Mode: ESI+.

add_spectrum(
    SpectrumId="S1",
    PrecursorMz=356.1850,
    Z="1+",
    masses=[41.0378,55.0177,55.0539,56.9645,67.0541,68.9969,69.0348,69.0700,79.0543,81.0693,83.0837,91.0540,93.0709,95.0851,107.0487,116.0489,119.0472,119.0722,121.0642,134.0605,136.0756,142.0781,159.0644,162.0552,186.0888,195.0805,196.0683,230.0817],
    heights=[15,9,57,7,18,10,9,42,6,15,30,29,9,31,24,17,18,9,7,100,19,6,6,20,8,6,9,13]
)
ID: Composition C21H26NO4+; not identified further. It comes off at 9.4 min.
Assigned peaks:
m/z 230.0817 C13H12NO3+
m/z 195.0805 C14H11O+
m/z 162.0552 C9H8NO2+
m/z 159.0644 C7H11O4+
m/z 136.0756 C8H10NO+
m/z 134.0605 C8H8NO+
m/z 121.0642 C8H9O+
m/z 116.0489 C8H6N+
m/z 107.0487 C7H7O+
m/z 95.0851 C7H11+
m/z 91.0540 C7H7+
m/z 81.0693 C6H9+
m/z 79.0543 C6H7+
m/z 69.0700 C5H9+
m/z 68.9969 C3HO2+
m/z 67.0541 C5H7+
m/z 55.0539 C4H7+
m/z 55.0177 C3H3O+
m/z 41.0378 C3H5+

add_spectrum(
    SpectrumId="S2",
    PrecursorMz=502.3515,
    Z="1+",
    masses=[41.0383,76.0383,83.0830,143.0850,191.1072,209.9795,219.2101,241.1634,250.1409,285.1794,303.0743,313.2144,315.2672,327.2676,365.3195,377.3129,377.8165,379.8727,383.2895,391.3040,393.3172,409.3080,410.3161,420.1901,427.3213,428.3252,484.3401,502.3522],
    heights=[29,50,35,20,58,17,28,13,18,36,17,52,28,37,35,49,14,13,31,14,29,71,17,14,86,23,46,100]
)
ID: Composition C30H48NO5+; not identified further. It comes off at 12.1 min.
Assigned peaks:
m/z 502.3522 C30H48NO5+ precursor
m/z 484.3401 C30H46NO4+
m/z 427.3213 C28H43O3+
m/z 410.3161 C28H42O2+•
m/z 409.3080 C28H41O2+
m/z 365.3195 C27H41+
m/z 327.2676 C23H35O+
m/z 315.2672 C22H35O+
m/z 313.2144 C21H29O2+
m/z 219.2101 C16H27+
m/z 191.1072 C12H15O2+
m/z 143.0850 C11H11+
m/z 76.0383 C2H6NO2+
m/z 41.0383 C3H5+

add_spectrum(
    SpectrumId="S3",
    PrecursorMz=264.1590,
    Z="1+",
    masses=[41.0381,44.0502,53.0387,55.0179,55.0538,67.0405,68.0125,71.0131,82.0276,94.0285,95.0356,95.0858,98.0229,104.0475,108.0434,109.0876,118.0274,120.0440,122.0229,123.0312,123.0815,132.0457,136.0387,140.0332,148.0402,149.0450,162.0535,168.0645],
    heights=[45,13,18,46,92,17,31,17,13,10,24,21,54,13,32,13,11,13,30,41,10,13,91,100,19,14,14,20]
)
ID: C15H22NO3+; most likely C15H21NO3 as [M+H]+. No structure assigned. It comes off at 9.7 min.
Assigned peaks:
m/z 168.0645 C8H10NO3+
m/z 140.0332 C6H6NO3+
m/z 136.0387 C7H6NO2+
m/z 123.0312 C6H5NO2+•
m/z 122.0229 C6H4NO2+
m/z 120.0440 C7H6NO+
m/z 108.0434 C6H6NO+
m/z 98.0229 C4H4NO2+
m/z 95.0858 C7H11+
m/z 95.0356 C5H5NO+•
m/z 94.0285 C5H4NO+
m/z 71.0131 C3H3O2+
m/z 68.0125 C3H2NO+
m/z 55.0538 C4H7+
m/z 55.0179 C3H3O+
m/z 53.0387 C4H5+
m/z 44.0502 C2H6N+
m/z 41.0381 C3H5+
Possible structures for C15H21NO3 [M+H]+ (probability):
Pyridoxatin, C=CC1CC(C)CC(C)C1c1c(O)ccn(O)c1=O: 48%
C=C(C)C1CCC(C)CC1c1c(O)ccn(O)c1=O: 6%
CC1CCC2C(C1)c1c(ccn(O)c1=O)OC2(C)C: 6%
something else: 40%

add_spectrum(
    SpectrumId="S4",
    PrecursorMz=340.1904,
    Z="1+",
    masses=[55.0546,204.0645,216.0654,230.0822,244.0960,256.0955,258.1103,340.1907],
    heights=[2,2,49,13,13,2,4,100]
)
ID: Composition C21H26NO3+; not identified further. It comes off at 9.2 min.
Assigned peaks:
m/z 340.1907 C21H26NO3+ precursor
m/z 244.0960 C14H14NO3+
m/z 216.0654 C12H10NO3+

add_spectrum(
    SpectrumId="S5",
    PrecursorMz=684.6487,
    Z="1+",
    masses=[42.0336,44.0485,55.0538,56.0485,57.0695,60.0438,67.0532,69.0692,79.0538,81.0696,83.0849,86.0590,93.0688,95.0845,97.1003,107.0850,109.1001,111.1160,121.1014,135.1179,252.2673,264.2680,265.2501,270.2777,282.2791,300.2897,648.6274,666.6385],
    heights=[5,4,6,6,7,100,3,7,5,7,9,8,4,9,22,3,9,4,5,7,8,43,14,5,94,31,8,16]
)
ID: C42H86NO5+; most likely C42H85NO5 as [M+H]+. No structure assigned. It comes off at 16.4 min.
Assigned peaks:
m/z 666.6385 C42H84NO4+
m/z 648.6274 C42H82NO3+
m/z 300.2897 C18H38NO2+
m/z 282.2791 C18H36NO+
m/z 270.2777 C17H36NO+
m/z 264.2680 C18H34N+
m/z 252.2673 C17H34N+
m/z 121.1014 C9H13+
m/z 109.1001 C8H13+
m/z 97.1003 C7H13+
m/z 95.0845 C7H11+
m/z 86.0590 C4H8NO+
m/z 83.0849 C6H11+
m/z 81.0696 C6H9+
m/z 79.0538 C6H7+
m/z 69.0692 C5H9+
m/z 60.0438 C2H6NO+
m/z 57.0695 C4H9+
m/z 56.0485 C3H6N+
m/z 55.0538 C4H7+
m/z 44.0485 C2H6N+
m/z 42.0336 C2H4N+

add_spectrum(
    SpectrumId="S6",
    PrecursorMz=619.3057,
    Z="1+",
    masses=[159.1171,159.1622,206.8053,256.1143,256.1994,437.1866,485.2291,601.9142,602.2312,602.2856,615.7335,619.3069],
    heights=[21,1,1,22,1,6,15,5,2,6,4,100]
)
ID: Unassigned. It comes off at 13.7 min.

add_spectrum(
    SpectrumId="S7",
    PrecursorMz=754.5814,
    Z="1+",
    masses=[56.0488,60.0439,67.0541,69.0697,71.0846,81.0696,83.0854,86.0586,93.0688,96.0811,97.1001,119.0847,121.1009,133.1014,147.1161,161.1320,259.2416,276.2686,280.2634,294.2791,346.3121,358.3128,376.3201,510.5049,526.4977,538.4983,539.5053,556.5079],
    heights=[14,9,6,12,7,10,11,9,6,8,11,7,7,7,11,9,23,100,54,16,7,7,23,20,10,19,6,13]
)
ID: C43H80NO9+; most likely C43H79NO9 as [M+H]+. No structure assigned. It comes off at 14.9 min.
Assigned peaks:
m/z 556.5079 C37H66NO2+
m/z 526.4977 C36H64NO+
m/z 510.5049 C36H64N+
m/z 376.3201 C24H42NO2+
m/z 294.2791 C19H36NO+
m/z 280.2634 C18H34NO+
m/z 276.2686 C19H34N+
m/z 259.2416 C19H31+
m/z 161.1320 C12H17+
m/z 147.1161 C11H15+
m/z 133.1014 C10H13+
m/z 121.1009 C9H13+
m/z 119.0847 C9H11+
m/z 97.1001 C7H13+
m/z 96.0811 C6H10N+
m/z 93.0688 C7H9+
m/z 83.0854 C6H11+
m/z 81.0696 C6H9+
m/z 71.0846 C5H11+
m/z 69.0697 C5H9+
m/z 67.0541 C5H7+
m/z 60.0439 C2H6NO+
m/z 56.0488 C3H6N+

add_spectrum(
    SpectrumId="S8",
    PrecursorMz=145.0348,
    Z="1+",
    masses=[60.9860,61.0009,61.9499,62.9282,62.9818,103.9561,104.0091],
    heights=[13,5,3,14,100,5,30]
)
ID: Unassigned. It comes off at 8.7 min.

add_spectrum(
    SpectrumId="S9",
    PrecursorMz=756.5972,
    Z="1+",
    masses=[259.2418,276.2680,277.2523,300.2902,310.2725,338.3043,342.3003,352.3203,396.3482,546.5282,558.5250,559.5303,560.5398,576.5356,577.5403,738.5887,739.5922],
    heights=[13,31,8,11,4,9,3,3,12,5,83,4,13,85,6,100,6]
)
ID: C43H82NO9+; most likely C43H81NO9 as [M+H]+. No structure assigned. It comes off at 15.1 min.
Assigned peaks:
m/z 738.5887 C43H80NO8+
m/z 576.5356 C37H70NO3+
m/z 560.5398 C37H70NO2+
m/z 558.5250 C37H68NO2+
m/z 396.3482 C24H46NO3+
m/z 338.3043 C21H40NO2+
m/z 300.2902 C18H38NO2+
m/z 277.2523 C19H33O+
m/z 276.2680 C19H34N+
m/z 259.2418 C19H31+

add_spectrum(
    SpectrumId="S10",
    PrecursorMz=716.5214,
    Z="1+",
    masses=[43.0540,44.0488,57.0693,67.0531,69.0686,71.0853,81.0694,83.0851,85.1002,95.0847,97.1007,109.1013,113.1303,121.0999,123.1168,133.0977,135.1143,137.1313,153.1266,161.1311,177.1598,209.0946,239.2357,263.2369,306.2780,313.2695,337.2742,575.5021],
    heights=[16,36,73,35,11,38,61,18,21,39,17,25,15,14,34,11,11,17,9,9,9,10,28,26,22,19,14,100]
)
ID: Composition C39H75NO8P+; not identified further. It comes off at 15.2 min.
Assigned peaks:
m/z 575.5021 C37H67O4+
m/z 337.2742 C21H37O3+
m/z 306.2780 C20H36NO+
m/z 263.2369 C18H31O+
m/z 239.2357 C16H31O+
m/z 209.0946 C8H18O4P+
m/z 153.1266 C10H17O+
m/z 123.1168 C9H15+
m/z 109.1013 C8H13+
m/z 97.1007 C7H13+
m/z 95.0847 C7H11+
m/z 85.1002 C6H13+
m/z 83.0851 C6H11+
m/z 81.0694 C6H9+
m/z 71.0853 C5H11+
m/z 57.0693 C4H9+
m/z 44.0488 C2H6N+
m/z 43.0540 C3H7+

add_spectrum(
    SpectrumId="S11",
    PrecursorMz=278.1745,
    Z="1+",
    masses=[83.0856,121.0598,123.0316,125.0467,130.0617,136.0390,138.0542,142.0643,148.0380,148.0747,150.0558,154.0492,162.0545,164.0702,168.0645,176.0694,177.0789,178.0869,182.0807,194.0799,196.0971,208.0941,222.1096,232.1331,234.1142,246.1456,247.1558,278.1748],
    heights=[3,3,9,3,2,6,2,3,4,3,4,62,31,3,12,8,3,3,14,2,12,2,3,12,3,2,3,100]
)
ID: C16H24NO3+; most likely C16H23NO3 as [M+H]+. No structure assigned. It comes off at 10.2 min.
Assigned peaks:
m/z 278.1748 C16H24NO3+ precursor
m/z 232.1331 C14H18NO2+
m/z 196.0971 C10H14NO3+
m/z 182.0807 C9H12NO3+
m/z 178.0869 C10H12NO2+
m/z 176.0694 C10H10NO2+
m/z 168.0645 C8H10NO3+
m/z 164.0702 C9H10NO2+
m/z 162.0545 C9H8NO2+
m/z 154.0492 C7H8NO3+
m/z 148.0747 C9H10NO+
m/z 142.0643 C10H8N+
m/z 136.0390 C7H6NO2+
m/z 123.0316 C6H5NO2+•
m/z 83.0856 C6H11+
Possible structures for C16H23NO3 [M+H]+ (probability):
Hypocrellutin A, CC1CC(C)C2c3c(ccn(O)c3=O)OC(C)(C1)C2C: 13%
CC1CC(C)C2c3c(ccn(O)c3=O)OC(C)C2(C)C1: 5%
Cordypyridone B, C=CC1(C)CC(C)CC(C)C1c1c(O)ccn(O)c1=O: 3%
Asperpyridone A, COn1ccc2c(c1=O)C1C(C)CC(C)CC1C(C)O2: 3%
something else: 76%

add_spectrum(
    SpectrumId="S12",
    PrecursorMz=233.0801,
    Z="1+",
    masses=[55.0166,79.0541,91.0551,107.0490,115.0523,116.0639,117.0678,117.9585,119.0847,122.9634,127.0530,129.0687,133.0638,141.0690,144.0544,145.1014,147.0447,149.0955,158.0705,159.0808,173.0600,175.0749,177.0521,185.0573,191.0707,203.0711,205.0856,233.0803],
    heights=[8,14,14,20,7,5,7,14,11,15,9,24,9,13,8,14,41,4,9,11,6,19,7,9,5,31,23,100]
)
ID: Composition C13H13O4+; not identified further. It comes off at 12.4 min.
Assigned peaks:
m/z 233.0803 C13H13O4+ precursor
m/z 205.0856 C12H13O3+
m/z 191.0707 C11H11O3+
m/z 175.0749 C11H11O2+
m/z 173.0600 C11H9O2+
m/z 159.0808 C11H11O+
m/z 149.0955 C10H13O+
m/z 147.0447 C9H7O2+
m/z 145.1014 C11H13+
m/z 141.0690 C11H9+
m/z 133.0638 C9H9O+
m/z 119.0847 C9H11+
m/z 107.0490 C7H7O+
m/z 79.0541 C6H7+
Possible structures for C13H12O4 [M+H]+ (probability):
Salfredin B11, CC1(C)C=Cc2c(cc3c(c2O)C(=O)OC3)O1: 11%
something else: 89%

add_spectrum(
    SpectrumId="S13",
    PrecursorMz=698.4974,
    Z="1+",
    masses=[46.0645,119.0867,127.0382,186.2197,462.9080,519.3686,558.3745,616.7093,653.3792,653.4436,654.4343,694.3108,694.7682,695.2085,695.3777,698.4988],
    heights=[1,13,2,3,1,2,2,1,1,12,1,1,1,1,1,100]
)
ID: Unknown. It comes off at 15.5 min.

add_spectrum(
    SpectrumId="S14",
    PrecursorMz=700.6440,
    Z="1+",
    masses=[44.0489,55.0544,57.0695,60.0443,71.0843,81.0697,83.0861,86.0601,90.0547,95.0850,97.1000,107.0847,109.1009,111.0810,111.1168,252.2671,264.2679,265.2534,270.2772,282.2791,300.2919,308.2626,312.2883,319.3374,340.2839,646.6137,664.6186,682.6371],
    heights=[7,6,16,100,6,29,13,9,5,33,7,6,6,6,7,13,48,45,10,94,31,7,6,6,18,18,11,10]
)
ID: Composition C42H86NO6+; not identified further. It comes off at 16.1 min.
Assigned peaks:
m/z 682.6371 C42H84NO5+
m/z 646.6137 C42H80NO3+
m/z 340.2839 C20H38NO3+
m/z 312.2883 C19H38NO2+
m/z 282.2791 C18H36NO+
m/z 265.2534 C18H33O+
m/z 264.2679 C18H34N+
m/z 252.2671 C17H34N+
m/z 111.1168 C8H15+
m/z 111.0810 C7H11O+
m/z 109.1009 C8H13+
m/z 107.0847 C8H11+
m/z 95.0850 C7H11+
m/z 90.0547 C3H8NO2+
m/z 86.0601 C4H8NO+
m/z 83.0861 C6H11+
m/z 81.0697 C6H9+
m/z 60.0443 C2H6NO+
m/z 57.0695 C4H9+
m/z 55.0544 C4H7+
m/z 44.0489 C2H6N+

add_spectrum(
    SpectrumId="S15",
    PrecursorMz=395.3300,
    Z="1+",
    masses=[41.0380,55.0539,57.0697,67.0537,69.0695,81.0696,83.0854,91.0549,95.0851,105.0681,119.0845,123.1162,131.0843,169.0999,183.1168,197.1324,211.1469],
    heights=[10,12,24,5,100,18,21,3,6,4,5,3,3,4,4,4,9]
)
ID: C28H43O+; most likely C28H42O as [M+H]+. No structure assigned. It comes off at 12.7 min.
Assigned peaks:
m/z 211.1469 C16H19+
m/z 197.1324 C15H17+
m/z 119.0845 C9H11+
m/z 95.0851 C7H11+
m/z 83.0854 C6H11+
m/z 81.0696 C6H9+
m/z 69.0695 C5H9+
m/z 67.0537 C5H7+
m/z 57.0697 C4H9+
m/z 55.0539 C4H7+
m/z 41.0380 C3H5+
Possible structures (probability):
CC(C)C(C)C=CC(C)C1CC=C2C3=C(CCC21C)C1(C)CCC(O)CC1=CC3 as [M+H]+: 30%
Cc1c2c(cc3c1CCC1(C)C3CCC1C(C)C=CC(C)C(C)C)CC(O)CC2 as [M+H]+: 8%
Cerevisterol, CC(C)C(C)C=CC(C)C1CCC2C3=CC(O)C4(O)CC(O)CCC4(C)C3CCC21C as [M+H-2H2O]+: 5%
something else: 57%

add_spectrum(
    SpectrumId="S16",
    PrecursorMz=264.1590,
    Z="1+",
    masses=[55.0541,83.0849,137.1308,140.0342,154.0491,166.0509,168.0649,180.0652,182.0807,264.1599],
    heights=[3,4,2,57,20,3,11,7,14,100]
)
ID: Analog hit: 2-hydroxy-6,6a,8,10-tetramethyl-6,7,8,9,10,10a-hexahydroisochromeno[4,3-c]pyridin-1-one | CC1CC(C)C2c3c(ccn(O)c3=O)OC(C)C2(C)C1 | [M+H]+ | delta -14.0157 | -CH2. So [M+H]+ of C15H21NO3. Probably one CH2 fewer (demethylated form or lower homolog); the site is not known. Treat the relationship as a lead only. It comes off at 8.9 min.
Assigned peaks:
m/z 264.1599 C15H22NO3+ precursor
m/z 182.0807 C9H12NO3+
m/z 180.0652 C9H10NO3+
m/z 168.0649 C8H10NO3+
m/z 154.0491 C7H8NO3+
m/z 140.0342 C6H6NO3+

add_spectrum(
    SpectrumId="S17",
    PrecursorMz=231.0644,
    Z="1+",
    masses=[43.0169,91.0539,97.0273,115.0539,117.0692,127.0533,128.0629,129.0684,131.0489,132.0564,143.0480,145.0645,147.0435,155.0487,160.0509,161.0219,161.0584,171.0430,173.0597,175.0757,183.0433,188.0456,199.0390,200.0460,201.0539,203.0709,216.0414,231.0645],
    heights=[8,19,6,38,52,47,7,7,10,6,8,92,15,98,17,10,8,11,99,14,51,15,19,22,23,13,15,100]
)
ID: C13H11O4+; most likely C13H10O4 as [M+H]+. No structure assigned. It comes off at 12.8 min.
Assigned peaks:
m/z 231.0645 C13H11O4+ precursor
m/z 216.0414 C12H8O4+•
m/z 203.0709 C12H11O3+
m/z 201.0539 C12H9O3+
m/z 200.0460 C12H8O3+•
m/z 199.0390 C12H7O3+
m/z 188.0456 C11H8O3+•
m/z 183.0433 C12H7O2+
m/z 175.0757 C11H11O2+
m/z 173.0597 C11H9O2+
m/z 171.0430 C11H7O2+
m/z 160.0509 C10H8O2+•
m/z 155.0487 C11H7O+
m/z 147.0435 C9H7O2+
m/z 145.0645 C10H9O+
m/z 143.0480 C10H7O+
m/z 131.0489 C9H7O+
m/z 127.0533 C10H7+
m/z 117.0692 C9H9+
m/z 115.0539 C9H7+
m/z 97.0273 C5H5O2+
m/z 91.0539 C7H7+
m/z 43.0169 C2H3O+

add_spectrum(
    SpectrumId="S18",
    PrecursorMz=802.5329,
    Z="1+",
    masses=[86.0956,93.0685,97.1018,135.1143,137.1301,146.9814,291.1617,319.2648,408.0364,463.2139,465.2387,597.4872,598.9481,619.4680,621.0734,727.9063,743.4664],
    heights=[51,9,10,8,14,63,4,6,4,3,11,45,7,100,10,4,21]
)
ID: C44H78NNaO8P+; most likely C44H78NO8P as [M+Na]+. No structure assigned. It comes off at 14.6 min.
Assigned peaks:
m/z 146.9814 C2H5NaO4P+
m/z 97.1018 C7H13+
m/z 86.0956 C5H12N+

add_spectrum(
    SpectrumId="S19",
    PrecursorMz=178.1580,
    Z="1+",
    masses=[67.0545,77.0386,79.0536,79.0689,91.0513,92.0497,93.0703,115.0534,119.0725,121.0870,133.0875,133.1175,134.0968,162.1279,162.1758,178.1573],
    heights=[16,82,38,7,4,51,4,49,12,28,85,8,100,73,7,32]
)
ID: C12H20N+; most likely C12H19N as [M+H]+. No structure assigned. It comes off at 17.6 min.
Assigned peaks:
m/z 178.1573 C12H20N+ precursor
m/z 162.1279 C11H16N+
m/z 134.0968 C9H12N+
m/z 93.0703 C7H9+
m/z 92.0497 C6H6N+
m/z 79.0536 C6H7+
m/z 77.0386 C6H5+
m/z 67.0545 C5H7+

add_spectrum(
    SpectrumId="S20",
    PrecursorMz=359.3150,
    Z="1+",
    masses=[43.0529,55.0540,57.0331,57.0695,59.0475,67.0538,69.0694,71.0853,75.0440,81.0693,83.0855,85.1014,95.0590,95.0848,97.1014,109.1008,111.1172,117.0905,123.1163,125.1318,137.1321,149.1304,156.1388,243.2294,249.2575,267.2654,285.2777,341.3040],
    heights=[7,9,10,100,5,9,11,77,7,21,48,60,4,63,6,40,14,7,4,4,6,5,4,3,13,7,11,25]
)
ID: MG 18:0, C21H42O4, [M+H]+ (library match). It comes off at 13.5 min.
Assigned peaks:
m/z 341.3040 C21H41O3+
m/z 137.1321 C10H17+
m/z 123.1163 C9H15+
m/z 111.1172 C8H15+
m/z 109.1008 C8H13+
m/z 97.1014 C7H13+
m/z 95.0848 C7H11+
m/z 85.1014 C6H13+
m/z 83.0855 C6H11+
m/z 81.0693 C6H9+
m/z 75.0440 C3H7O2+
m/z 71.0853 C5H11+
m/z 69.0694 C5H9+
m/z 67.0538 C5H7+
m/z 57.0695 C4H9+
m/z 57.0331 C3H5O+
m/z 55.0540 C4H7+

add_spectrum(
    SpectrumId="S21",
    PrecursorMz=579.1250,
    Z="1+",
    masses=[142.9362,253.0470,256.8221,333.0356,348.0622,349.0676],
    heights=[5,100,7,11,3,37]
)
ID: No annotation. It comes off at 11.7 min.

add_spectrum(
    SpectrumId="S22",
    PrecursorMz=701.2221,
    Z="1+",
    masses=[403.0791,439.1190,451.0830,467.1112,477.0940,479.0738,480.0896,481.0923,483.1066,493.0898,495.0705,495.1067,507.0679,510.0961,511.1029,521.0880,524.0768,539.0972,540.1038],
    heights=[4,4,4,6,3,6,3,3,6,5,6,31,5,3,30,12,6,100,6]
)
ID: No confident match or formula. It comes off at 13.2 min.

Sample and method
Sample origin: Aspergillus section Flavi
Acquired on: Agilent Quadrupole Time-of-Flight LC/MS
Preparation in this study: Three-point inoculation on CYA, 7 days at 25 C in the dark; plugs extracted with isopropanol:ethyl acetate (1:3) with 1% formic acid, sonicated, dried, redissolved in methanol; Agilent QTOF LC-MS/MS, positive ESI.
Run details: time: 7 days; extract: isopropanol:ethyl acetate (1:3) with 1% formic acid; material: agar culture plugs; medium: Czapek yeast agar (CYA)
Study: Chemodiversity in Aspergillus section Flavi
